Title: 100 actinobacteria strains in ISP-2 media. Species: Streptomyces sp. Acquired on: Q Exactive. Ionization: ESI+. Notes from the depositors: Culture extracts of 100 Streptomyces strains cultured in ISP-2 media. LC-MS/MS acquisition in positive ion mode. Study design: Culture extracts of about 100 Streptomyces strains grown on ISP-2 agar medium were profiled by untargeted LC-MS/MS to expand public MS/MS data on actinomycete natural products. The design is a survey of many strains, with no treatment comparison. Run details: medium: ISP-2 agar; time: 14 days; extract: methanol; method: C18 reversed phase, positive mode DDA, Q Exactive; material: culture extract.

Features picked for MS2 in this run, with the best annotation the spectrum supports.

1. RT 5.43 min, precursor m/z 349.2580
309.1309 | 0.07
303.1256 | 0.03
295.2261 | 0.04
253.1243 | 0.02
182.8184 | 0.02
175.1324 | 0.05 C9H19O3+
170.0899 | 0.02
169.0859 | 0.10 C9H13O3+
158.1257 | 0.03
157.1223 | 1.00 C9H17O2+
139.0754 | 0.03
131.0699 | 0.03
125.0957 | 0.02
125.0597 | 0.05 C7H9O2+
123.1167 | 0.02
123.0804 | 0.08 C8H11O+
121.1012 | 0.04 C9H13+
117.0910 | 0.19 C6H13O2+
116.0787 | 0.03
115.0753 | 0.66 C6H11O2+
113.0597 | 0.16 C6H9O2+
111.0803 | 0.07 C7H11O+
111.0440 | 0.02
110.8935 | 0.02
109.0649 | 0.05 C7H9O+
101.0960 | 0.07 C6H13O+
101.0596 | 0.08 C5H9O2+
100.0838 | 0.03
What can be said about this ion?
Ion formula C18H37O6+; adduct and structure open.

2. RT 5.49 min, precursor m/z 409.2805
409.2808 | 1.00 C21H37N4O4+ (precursor)
392.2726 | 0.01
391.2702 | 0.12 C21H35N4O3+ (loss of H2O)
310.2686 | 0.03
309.2647 | 0.25 C17H33N4O+
293.2419 | 0.02
292.2381 | 0.25 C17H30N3O+
250.2165 | 0.06 C16H28NO+
249.2324 | 0.06 C16H29N2+
214.1184 | 0.02 C9H16N3O3+
213.1345 | 0.05 C9H17N4O2+
196.1079 | 0.02 C9H14N3O2+
180.1463 | 0.01
179.1430 | 0.20 C12H19O+
169.0856 | 0.02 C9H13O3+
157.0859 | 0.01 C8H13O3+
131.0702 | 0.02 C6H11O3+
125.0596 | 0.01 C7H9O2+
123.0804 | 0.03 C8H11O+
121.1012 | 0.01 C9H13+
115.0866 | 0.05 C5H11N2O+
115.0753 | 0.03 C6H11O2+
114.1026 | 0.06 C5H12N3+
113.0597 | 0.03 C6H9O2+
111.0804 | 0.01 C7H11O+
109.0648 | 0.05 C7H9O+
107.0853 | 0.01 C8H11+
101.0597 | 0.02 C5H9O2+
Identity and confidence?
Ion C21H37N4O4+, likely [M+H]+ of C21H36N4O4; structure open.

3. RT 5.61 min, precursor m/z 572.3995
189.1120 | 0.04 C9H17O4+
175.1328 | 0.04 C9H19O3+
132.0734 | 0.03
131.0702 | 1.00 C6H11O3+
117.0909 | 0.10 C6H13O2+
115.0753 | 0.12 C6H11O2+
113.0595 | 0.02
103.0753 | 0.09 C5H11O2+
What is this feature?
Ion C27H58NO11+, likely [M+NH4]+ of C27H54O11; structure open. Class: Organooxygen compounds.
Possible structures for C27H54O11 [M+NH4]+ (probability): CC(O)COC(C)COC(C)COC(C)COC(C)COC(C)COC(C)COC(C)COC(C)C(=O)O (in silico): 0.21; CC(O)COC(C)COC(C)COC(C)C(=O)OC(C)COC(C)COC(C)COC(C)COC(C)CO: 0.06; CC(O)COC(C)COC(C)COC(C)COC(C)COC(C)COC(C)COC(C)COCCC(=O)O: 0.04; other: 0.69

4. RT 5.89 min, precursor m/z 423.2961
423.2963 | 1.00 C22H39N4O4+ (precursor)
406.2886 | 0.02
405.2857 | 0.12 C22H37N4O3+ (loss of H2O)
324.2833 | 0.02
323.2803 | 0.23 C18H35N4O+
307.2575 | 0.01
306.2538 | 0.20 C18H32N3O+
264.2319 | 0.06 C17H30NO+
263.2481 | 0.04 C17H31N2+
215.1641 | 0.01 C12H23O3+
214.1183 | 0.02 C9H16N3O3+
213.1348 | 0.04 C9H17N4O2+
196.1077 | 0.02 C9H14N3O2+
194.1618 | 0.02
193.1586 | 0.19 C13H21O+
157.1222 | 0.10 C9H17O2+
137.0960 | 0.01 C9H13O+
123.0801 | 0.02 C8H11O+
123.0414 | 0.01
121.1009 | 0.01 C9H13+
117.0908 | 0.02 C6H13O2+
115.0865 | 0.04 C5H11N2O+
115.0753 | 0.07 C6H11O2+
114.1027 | 0.05 C5H12N3+
113.0596 | 0.02 C6H9O2+
109.0648 | 0.03 C7H9O+
101.0959 | 0.01 C6H13O+
101.0596 | 0.02 C5H9O2+
What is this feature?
Tentative composition C22H39N4O4+.

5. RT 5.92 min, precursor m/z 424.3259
407.2992 | 0.04
406.2898 | 0.02
405.2854 | 0.03
324.2837 | 0.05
323.2803 | 0.10
307.2564 | 0.05
306.2535 | 0.09
264.2324 | 0.02
263.2482 | 0.02
233.1744 | 0.02
215.1640 | 0.06 C12H23O3+
194.1617 | 0.03
193.1585 | 0.08 C13H21O+
175.1327 | 0.08 C9H19O3+
159.1379 | 0.04
158.1255 | 0.06
157.1223 | 1.00 C9H17O2+
123.0803 | 0.02
123.0415 | 0.02
117.0909 | 0.17 C6H13O2+
115.0753 | 0.41 C6H11O2+
114.1025 | 0.03
109.0647 | 0.02
101.0960 | 0.07 C6H13O+
Identity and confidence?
Ion C21H46NO7+, likely [M+NH4]+ of C21H42O7; structure open.
Possible structures for C21H42O7 [M+NH4]+ (probability): C=CCOCC(C)OCC(C)OCC(C)OCC(C)OCC(C)OCC(C)O: 0.46; other: 0.54

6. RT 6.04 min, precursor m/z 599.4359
233.1746 | 0.06 C12H25O4+
175.1328 | 0.25 C9H19O3+
158.1174 | 0.03
131.0702 | 0.02
123.0804 | 0.03
123.0416 | 0.03
118.0945 | 0.03
117.0909 | 1.00 C6H13O2+
115.0753 | 0.21 C6H11O2+
113.0597 | 0.02
111.0803 | 0.03
101.0960 | 0.03
Which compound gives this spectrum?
PPG (10), CC(O)COC(C)COC(C)COC(C)COC(C)COC(C)COC(C)COC(C)COC(C)COC(C)CO or a close isomer (C30H62O11, [M+H]+).
Possible structures for C30H62O11 [M+H]+ (probability): PPG (10), CC(O)COC(C)COC(C)COC(C)COC(C)COC(C)COC(C)COC(C)COC(C)COC(C)CO: 0.49; CC(O)COC(C)COC(C)COC(C)COC(C)COCC(C)OCC(C)OCC(C)OCC(C)OCC(C)O: 0.09; other: 0.42

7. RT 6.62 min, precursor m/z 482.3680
465.1801 | 0.03
433.1538 | 0.06
387.1936 | 0.04
331.1302 | 0.04
251.1848 | 0.02
215.1642 | 0.06 C12H23O3+
175.1328 | 0.07 C9H19O3+
159.1379 | 0.03
158.1256 | 0.06
157.1223 | 1.00 C9H17O2+
123.0416 | 0.02
117.0909 | 0.18 C6H13O2+
115.0753 | 0.36 C6H11O2+
101.0961 | 0.08 C6H13O+
What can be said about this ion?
Ion C24H52NO8+, likely [M+NH4]+ of C24H48O8; structure open.
Possible structures for C24H48O8 [M+NH4]+ (probability): C=CCOCC(C)OCC(C)OCC(C)OCC(C)OCC(C)OCC(C)OCC(C)O (in silico): 0.17; other: 0.83

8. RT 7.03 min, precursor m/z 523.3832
233.1748 | 0.02
215.1640 | 0.02
175.1326 | 0.04
158.1257 | 0.04
157.1223 | 1.00 C9H17O2+
136.0617 | 0.04
127.0752 | 0.02
125.0962 | 0.02
125.0597 | 0.02
123.0804 | 0.11 C8H11O+
123.0415 | 0.02
117.0910 | 0.21 C6H13O2+
116.0787 | 0.03
115.0754 | 0.64 C6H11O2+
113.0597 | 0.07 C6H9O2+
111.0803 | 0.04 C7H11O+
109.0647 | 0.03
101.0961 | 0.06 C6H13O+
101.0597 | 0.04
What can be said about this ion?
Ion formula C27H55O9+; adduct and structure open. This ion alone may not settle the call.
